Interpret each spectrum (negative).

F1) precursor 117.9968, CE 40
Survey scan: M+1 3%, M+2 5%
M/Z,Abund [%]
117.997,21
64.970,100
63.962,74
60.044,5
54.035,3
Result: Ion C3H4NO2S-, likely [M-H]- of C3H5NO2S; structure open. Eluted at 3.0 min.
Peak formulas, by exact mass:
  117.997: C3H4NO2S- precursor
  64.970: HO2S-

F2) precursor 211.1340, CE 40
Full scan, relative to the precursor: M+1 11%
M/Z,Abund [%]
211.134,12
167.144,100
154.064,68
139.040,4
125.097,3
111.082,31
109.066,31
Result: Ion C12H19O3-, likely [M-H]- of C12H20O3; structure open. Eluted at 3.1 min.
Peak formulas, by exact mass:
  211.134: C12H19O3- precursor
  167.144: C11H19O-
  154.064: C8H10O3-•
  111.082: C7H11O-
  109.066: C7H9O-
Structure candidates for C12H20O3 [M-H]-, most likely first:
  0.06 2-tert-butyl-5,5-dimethyl-4-oxohex-2-enoic acid, CC(C)(C)C(=O)C=C(C(=O)O)C(C)(C)C
  0.06 3,3-bis(2-methylpropyl)oxolane-2,5-dione, CC(C)CC1(CC(C)C)CC(=O)OC1=O
  0.06 3,5-ditert-butyl-5-hydroxyfuran-2-one, CC(C)(C)C1=CC(O)(C(C)(C)C)OC1=O
  0.03 3,4-ditert-butyloxolane-2,5-dione, CC(C)(C)C1C(=O)OC(=O)C1C(C)(C)C
  0.79 other

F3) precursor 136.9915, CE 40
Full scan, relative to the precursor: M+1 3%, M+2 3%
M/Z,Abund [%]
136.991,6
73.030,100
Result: Ion formula C3H5O4S-; adduct and structure open. Eluted at 3.3 min.
Peak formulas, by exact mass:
  136.991: C3H5O4S- precursor
  73.030: C3H5O2-

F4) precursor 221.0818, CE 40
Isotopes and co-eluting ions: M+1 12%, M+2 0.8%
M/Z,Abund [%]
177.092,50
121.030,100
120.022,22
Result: Ion C12H13O4-, likely [M-H]- of C12H14O4; structure open. Likely class: Benzene and substituted derivatives. Eluted at 3.5 min.
Peak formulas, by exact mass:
  177.092: C11H13O2-
  121.030: C7H5O2-
  120.022: C7H4O2-•
Structure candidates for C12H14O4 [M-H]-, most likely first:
  0.12 4-butoxycarbonylbenzoic acid, CCCCOC(=O)c1ccc(C(=O)O)cc1
  0.88 other

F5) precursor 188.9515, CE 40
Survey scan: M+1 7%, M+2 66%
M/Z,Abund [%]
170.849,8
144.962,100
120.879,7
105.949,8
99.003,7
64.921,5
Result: Ion C7H3Cl2O2-, likely [M-H]- of C7H4Cl2O2; structure open. Likely class: Benzene and substituted derivatives. Eluted at 3.7 min.
Peak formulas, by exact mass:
  144.962: C6H3Cl2-
Structure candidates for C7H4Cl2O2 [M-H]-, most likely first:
  0.45 2,4-Dichlorobenzoic acid, O=C(O)c1ccc(Cl)cc1Cl
  0.11 2,5-dichlorobenzoic acid, O=C(O)c1cc(Cl)ccc1Cl
  0.11 3,4-dichlorobenzoic acid, O=C(O)c1ccc(Cl)c(Cl)c1
  0.33 other

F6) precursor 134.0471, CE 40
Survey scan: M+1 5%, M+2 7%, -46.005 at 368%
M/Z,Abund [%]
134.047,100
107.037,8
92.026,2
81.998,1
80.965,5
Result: Ion formula C5H4N5-; adduct and structure open. Eluted at 4.5 min.
Peak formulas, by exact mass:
  134.047: C5H4N5- precursor
  107.037: C4H3N4-
  92.026: C4H2N3-

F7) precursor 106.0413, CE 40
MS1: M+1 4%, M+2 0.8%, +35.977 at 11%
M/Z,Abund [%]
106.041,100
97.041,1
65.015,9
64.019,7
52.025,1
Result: Ion C5H4N3-, likely [M-H]- of C5H5N3; structure open. Eluted at 4.8 min.
Peak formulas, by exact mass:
  106.041: C5H4N3- precursor
  65.015: C3HN2-
  64.019: C4H2N-

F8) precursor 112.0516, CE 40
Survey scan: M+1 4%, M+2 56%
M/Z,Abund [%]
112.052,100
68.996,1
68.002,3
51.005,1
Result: Ion C4H6N3O-, likely [M-H]- of C4H7N3O; structure open. Eluted at 5.2 min.
Peak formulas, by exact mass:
  112.052: C4H6N3O- precursor
  68.002: C2N2O-•

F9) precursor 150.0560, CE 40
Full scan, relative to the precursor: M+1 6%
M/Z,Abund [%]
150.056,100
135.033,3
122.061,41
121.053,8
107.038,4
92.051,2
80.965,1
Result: Ion formula C8H8NO2-; adduct and structure open. Eluted at 5.3 min.
Peak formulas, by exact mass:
  150.056: C8H8NO2- precursor
  122.061: C7H8NO-
  121.053: C7H7NO-•
  107.038: C6H5NO-•
  92.051: C6H6N-

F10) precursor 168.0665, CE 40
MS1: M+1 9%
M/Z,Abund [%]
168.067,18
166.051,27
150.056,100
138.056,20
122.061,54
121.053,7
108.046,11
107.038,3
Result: Neutral formula C8H11NO3 ([M-H]-); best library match pyridoxine, SMILES Cc1ncc(CO)c(CO)c1O. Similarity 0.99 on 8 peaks. Eluted at 5.3 min.
Peak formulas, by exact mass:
  168.067: C8H10NO3- precursor
  150.056: C8H8NO2-
  138.056: C7H8NO2-
  122.061: C7H8NO-
  108.046: C6H6NO-

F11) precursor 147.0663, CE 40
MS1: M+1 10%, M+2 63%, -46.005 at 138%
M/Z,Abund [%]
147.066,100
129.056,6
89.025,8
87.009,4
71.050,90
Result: Ion formula C6H11O4-; adduct and structure open. Eluted at 5.4 min.
Peak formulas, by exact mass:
  147.066: C6H11O4- precursor
  129.056: C6H9O3-
  89.025: C3H5O3-
  87.009: C3H3O3-
  71.050: C4H7O-

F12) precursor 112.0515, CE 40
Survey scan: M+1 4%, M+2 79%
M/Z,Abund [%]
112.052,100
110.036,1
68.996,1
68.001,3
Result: Ion C4H6N3O-, likely [M-H]- of C4H7N3O; structure open. Eluted at 5.6 min.
Peak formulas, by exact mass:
  112.052: C4H6N3O- precursor
  68.001: C2N2O-•

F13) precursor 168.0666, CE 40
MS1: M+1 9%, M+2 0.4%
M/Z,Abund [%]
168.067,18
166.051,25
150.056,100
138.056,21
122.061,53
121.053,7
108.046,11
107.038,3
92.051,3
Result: [M-H]-, C8H11NO3, Cc1ncc(CO)c(CO)c1O, pyridoxine [level 2]. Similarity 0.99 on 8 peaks. Eluted at 5.7 min.
Peak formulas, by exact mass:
  168.067: C8H10NO3- precursor
  150.056: C8H8NO2-
  138.056: C7H8NO2-
  122.061: C7H8NO-
  108.046: C6H6NO-

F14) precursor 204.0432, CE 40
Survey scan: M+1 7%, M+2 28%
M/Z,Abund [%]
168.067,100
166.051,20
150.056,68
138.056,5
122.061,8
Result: Ion formula C8H11ClNO3-; adduct and structure open. Eluted at 5.8 min.
Peak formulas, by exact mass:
  168.067: C8H10NO3-
  150.056: C8H8NO2-
  138.056: C7H8NO2-
  122.061: C7H8NO-
Structure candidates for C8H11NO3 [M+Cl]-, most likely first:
  0.30 pyridoxine, Cc1ncc(CO)c(CO)c1O
  0.70 other

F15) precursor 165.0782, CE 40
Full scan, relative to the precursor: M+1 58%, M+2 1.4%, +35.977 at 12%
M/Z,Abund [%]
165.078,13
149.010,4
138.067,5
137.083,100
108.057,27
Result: Unknown. Eluted at 5.9 min.

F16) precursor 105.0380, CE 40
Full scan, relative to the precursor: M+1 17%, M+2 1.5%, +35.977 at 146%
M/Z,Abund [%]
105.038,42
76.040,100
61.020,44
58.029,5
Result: Unknown. Eluted at 6.0 min.

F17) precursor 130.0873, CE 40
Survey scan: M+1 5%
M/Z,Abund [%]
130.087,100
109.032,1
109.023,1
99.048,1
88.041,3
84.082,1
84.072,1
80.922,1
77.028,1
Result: Ion formula C6H12NO2-; adduct and structure open. Eluted at 7.0 min.
Peak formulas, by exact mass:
  130.087: C6H12NO2- precursor
  88.041: C3H6NO2-
  84.082: C5H10N-

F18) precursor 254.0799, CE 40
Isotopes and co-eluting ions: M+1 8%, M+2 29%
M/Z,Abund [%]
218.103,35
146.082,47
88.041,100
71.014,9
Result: Best structure, with high confidence: pantothenic acid, CC(C)(CO)C(O)C(=O)NCCC(=O)O (C9H17NO5, [M+Cl]-). Likely class: Organooxygen compounds. Eluted at 7.4 min.
Peak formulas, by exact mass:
  218.103: C9H16NO5-
  146.082: C6H12NO3- (*NC(=O)C(O)C(C)(C)CO)
  88.041: C3H6NO2-
  71.014: C3H3O2-
Structure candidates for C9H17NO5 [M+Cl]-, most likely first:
  0.97 pantothenic acid, CC(C)(CO)C(O)C(=O)NCCC(=O)O
  0.03 other

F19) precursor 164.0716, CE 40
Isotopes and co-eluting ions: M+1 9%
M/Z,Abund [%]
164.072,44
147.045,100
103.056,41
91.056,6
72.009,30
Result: Best structure, with high confidence: Phenylalanine, NC(Cc1ccccc1)C(=O)O (C9H11NO2, [M-H]-). Eluted at 7.4 min.
Peak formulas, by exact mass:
  164.072: C9H10NO2- precursor
  147.045: C9H7O2-
  103.056: C8H7-
  91.056: C7H7- (*Cc1ccccc1)
  72.009: C2H2NO2-
Structure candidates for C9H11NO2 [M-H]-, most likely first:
  0.96 Phenylalanine, NC(Cc1ccccc1)C(=O)O
  0.04 other

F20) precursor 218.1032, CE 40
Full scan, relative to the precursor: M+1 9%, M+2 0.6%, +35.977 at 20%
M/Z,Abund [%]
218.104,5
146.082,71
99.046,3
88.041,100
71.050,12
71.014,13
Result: [M-H]- of pantothenic acid (C9H17NO5); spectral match. CC(C)(CO)C(O)C(=O)NCCC(=O)O. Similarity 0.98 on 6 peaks. Eluted at 7.5 min.
Peak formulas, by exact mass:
  218.104: C9H16NO5- precursor
  146.082: C6H12NO3- (*NC(=O)C(O)C(C)(C)CO)
  88.041: C3H6NO2-
  71.050: C4H7O- (*C(C)(C)CO)
  71.014: C3H3O2-

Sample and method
Organism or sample type: Mus musculus
Instrument: Thermo Q Exactive Orbitrap
Run details: extract: 80% methanol; treatment: none (no isotopic labeling); strain: Rx-GFP knock-in EB5 embryonic stem cell line; genotype: wild type; material: embryonic stem cell derived eye organoids; chromatography: HILIC; XBridge BEH Amide (100 x 3.0mm, 3.5um)
Data set: Natural abundance of isotopic metabolite detection in mouse eye orgnaoids.
